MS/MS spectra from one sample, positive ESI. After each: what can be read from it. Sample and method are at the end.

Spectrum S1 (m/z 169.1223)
67.0544 90 C5H7+
81.0699 290 C6H9+
93.0699 236 C7H9+
95.0854 204 C7H11+
105.0698 91 C8H9+
107.0855 999 C8H11+
109.0648 329 C7H9O+
109.1012 422 C8H13+
123.0805 169 C8H11O+
123.1169 548 C9H15+
133.1013 203 C10H13+
151.0754 79
151.1117 497 C10H15O+
169.1222 274 C10H17O2+ precursor
Call: C10H17O2+; most likely C10H16O2 as [M+H]+. No structure assigned. tR 22.1 min.

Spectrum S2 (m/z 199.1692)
55.0546 167 C4H7+
69.0700 934 C5H9+
81.0700 176 C6H9+
83.0856 355 C6H11+
93.0700 196 C7H9+
97.1012 168 C7H13+
111.1169 999 C8H15+
121.1009 333 C9H13+
123.0803 184
139.0754 192
149.1327 381 C11H17+
163.1483 189 C12H19+
167.1432 273 C11H19O+
199.1690 150 C12H23O2+ precursor
Call: C12H23O2+; most likely C12H22O2 as [M+H]+. No structure assigned. tR 22.0 min.
Ranked candidates for C12H22O2 [M+H]+: 5-Dodecanolide, CCCCCCCC1CCCC(=O)O1 (0.16); oct-7-enyl 2-methylpropanoate, C=CCCCCCCOC(=O)C(C)C (0.06); not listed (0.78)

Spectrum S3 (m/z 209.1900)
57.0702 459 C4H9+
81.0699 31
85.0648 999 C5H9O+
93.0700 34
95.0856 52 C7H11+
107.0856 50 C8H11+
109.1012 242 C8H13+
121.1013 41 C9H13+
135.1169 224 C10H15+
149.1325 27
153.0911 19
163.1480 40 C12H19+
191.1795 175 C14H23+
209.1901 703 C14H25O+ precursor
Call: The ion is C14H25O+. tR 21.9 min.

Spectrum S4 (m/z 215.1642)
81.0699 425 C6H9+
83.0855 266 C6H11+
95.0856 834 C7H11+
109.1012 490 C8H13+
119.0856 274 C9H11+
123.0803 298
127.1118 999 C8H15O+
137.0962 317 C9H13O+
137.1326 757 C10H17+
147.1169 567 C11H15+
165.1273 389 C11H17O+
183.1378 292 C11H19O2+
201.1481 958 C11H21O3+
215.1641 266 C12H23O3+ precursor
Call: C12H23O3+; most likely C12H22O3 as [M+H]+. No structure assigned. tR 22.1 min.

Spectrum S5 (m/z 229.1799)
81.0699 430 C6H9+
83.0855 330 C6H11+
95.0856 999 C7H11+
109.1012 669 C8H13+
133.1012 469 C10H13+
137.1326 319 C10H17+
151.1485 620 C11H19+
161.1327 659 C12H17+
169.1588 383 C11H21O+
179.1067 247
179.1432 328 C12H19O+
197.1536 499 C12H21O2+
215.1643 941 C12H23O3+
229.1794 254 C13H25O3+ precursor
Call: C13H25O3+; most likely C13H24O3 as [M+H]+. No structure assigned. tR 22.1 min.

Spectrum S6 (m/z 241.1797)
69.0699 191 C5H9+
95.0855 261 C7H11+
97.0286 177 C5H5O2+
107.0856 450 C8H11+
109.1012 381 C8H13+
121.1012 479 C9H13+
123.1168 265 C9H15+
125.0598 743 C7H9O2+
125.0962 196 C8H13O+
153.0911 337 C9H13O2+
163.1481 999 C12H19+
181.1587 474 C12H21O+
195.1741 209 C13H23O+
209.1538 262 C13H21O2+
Call: The ion is C14H25O3+. tR 22.0 min.

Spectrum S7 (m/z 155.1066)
67.0544 326 C5H7+
69.0700 100 C5H9+
71.0493 97 C4H7O+
81.0699 398 C6H9+
93.0700 128 C7H9+
95.0856 701 C7H11+
97.0649 93 C6H9O+
109.1012 999 C8H13+
119.0856 143 C9H11+
127.0755 89 C7H11O2+
127.1120 102 C8H15O+
137.0962 337 C9H13O+
137.1327 185
155.1067 311 C9H15O2+ precursor
Call: C9H15O2+; most likely C9H14O2 as [M+H]+. No structure assigned. tR 22.0 min.
Ranked candidates for C9H14O2 [M+H]+: 5-pent-1-enyloxolan-2-one, CCCC=CC1CCC(=O)O1 (0.18); not listed (0.82)

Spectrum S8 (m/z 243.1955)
71.0856 405 C5H11+
95.0856 576 C7H11+
97.1012 327 C7H13+
99.0441 319 C5H7O2+
99.0805 734 C6H11O+
109.1012 612 C8H13+
123.1168 353 C9H15+
151.1482 567 C11H19+
175.1481 539 C13H19+
183.1744 999 C12H23O+
189.1638 393 C14H21+
193.1588 467 C13H21O+
211.1692 983 C13H23O2+
243.1955 961 C14H27O3+ precursor
Call: The ion is C14H27O3+. tR 22.2 min.

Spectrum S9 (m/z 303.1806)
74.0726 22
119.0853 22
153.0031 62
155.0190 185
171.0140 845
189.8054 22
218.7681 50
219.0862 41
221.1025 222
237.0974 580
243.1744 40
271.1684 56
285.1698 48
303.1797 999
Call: Not annotated. tR 22.1 min.

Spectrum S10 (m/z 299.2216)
81.0699 214 C6H9+
83.0855 232 C6H11+
95.0856 229 C7H11+
97.1012 232 C7H13+
109.1013 231 C8H13+
123.1170 197 C9H15+
141.1274 177 C9H17O+
147.1167 196 C11H15+
249.1848 385 C16H25O2+
263.2006 999 C17H27O2+
267.1954 191 C16H27O3+
281.0519 250
281.2114 321 C17H29O3+
283.0305 219
Call: The ion is C17H31O4+. tR 22.1 min.

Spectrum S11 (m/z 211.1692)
57.0702 208 C4H9+
69.0701 164 C5H9+
71.0492 151 C4H7O+
81.0700 219 C6H9+
83.0855 176 C6H11+
95.0856 339 C7H11+
105.0335 156
109.1014 345 C8H13+
123.1168 146 C9H15+
127.1120 129 C8H15O+
133.1013 152 C10H13+
175.1481 179 C13H19+
183.1745 999 C12H23O+
211.1696 209 C13H23O2+ precursor
Call: The ion is C13H23O2+. tR 22.1 min.

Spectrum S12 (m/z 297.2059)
95.0855 135 C7H11+
107.0855 80 C8H11+
109.1013 94 C8H13+
111.0441 336 C6H7O2+
121.1012 99 C9H13+
135.1169 107 C10H15+
191.1794 110 C14H23+
201.1638 75 C15H21+
209.1900 601 C14H25O+
219.1743 82 C15H23O+
237.1849 269 C15H25O2+
247.1692 81 C16H23O2+
265.1799 462 C16H25O3+
283.1904 999 C16H27O4+
Call: The ion is C17H29O4+. tR 22.0 min.

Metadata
Listed for the study as a whole: Synechococcus, environmental samples
Instrument: Q Exactive HF
Preparation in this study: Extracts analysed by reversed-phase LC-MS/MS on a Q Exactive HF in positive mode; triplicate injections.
Method: positive mode LC-MS/MS, Q Exactive HF
Study: DOM Interlab-LCMS 2021 - Lab24
MassIVE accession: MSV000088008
